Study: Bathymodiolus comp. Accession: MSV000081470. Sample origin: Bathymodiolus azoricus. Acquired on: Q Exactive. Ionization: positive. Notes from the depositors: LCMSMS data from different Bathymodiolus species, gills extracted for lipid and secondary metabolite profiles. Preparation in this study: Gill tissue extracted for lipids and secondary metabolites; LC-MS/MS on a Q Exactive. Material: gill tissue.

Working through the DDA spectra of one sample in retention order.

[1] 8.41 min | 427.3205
59.0499 [799] C3H7O+
60.0532 [90]
81.0703 [163] C6H9+
95.0860 [154] C7H11+
101.0601 [999] C5H9O2+
107.0859 [159] C8H11+
109.1016 [472] C8H13+
117.0913 [141] C6H13O2+
127.1117 [154] C8H15O+
139.0152 [152]
139.1119 [166] C9H15O+
149.1324 [142] C11H17+
163.1481 [147] C12H19+
177.0331 [220]
203.1273 [323]
215.1437 [261] C15H19O+
229.1592 [261] C16H21O+
231.0437 [184]
233.1540 [147] C15H21O2+
246.9216 [148]
247.1690 [433] C16H23O2+
259.1688 [403]
301.2166 [173] C20H29O2+
327.2316 [216] C22H31O2+
329.2477 [181] C22H33O2+ loss of C6H10O
391.2982 [174]
409.3095 [911]
427.3232 [350] precursor
Result: The ion is C28H43O3+.

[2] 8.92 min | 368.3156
59.0500 [353] C3H7O+
85.1017 [46] C6H13+
94.0656 [46] C6H8N+
101.0601 [154] C5H9O2+
113.0962 [53] C7H13O+
117.0915 [56] C6H13O2+
274.8716 [83]
320.2946 [310] C21H38NO+ loss of CH4O2
332.2946 [999] C22H38NO+ loss of 2 H2O
333.2983 [89]
350.3048 [71]
Result: C22H42NO3+; most likely C22H41NO3 as [M+H]+. No structure assigned.

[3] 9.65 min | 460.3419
61.9858 [20]
69.0706 [43] C5H9+
81.0708 [26] C6H9+
89.0604 [35]
95.0857 [47] C7H11+
99.8823 [24]
108.8914 [22]
109.1014 [31] C8H13+
149.1320 [31] C11H17+
169.8293 [24]
182.0736 [25]
221.9507 [119]
245.9131 [29]
248.1647 [115] C15H22NO2+
276.1963 [50] C17H26NO2+
277.9772 [28]
352.7993 [27]
378.8847 [27]
406.3088 [48] C25H42O4+•
414.3351 [52]
424.3204 [165]
424.3700 [28]
425.3275 [34]
442.3315 [433] C28H44NO3+ loss of H2O
460.3416 [999] precursor
Result: The ion is C28H46NO4+.
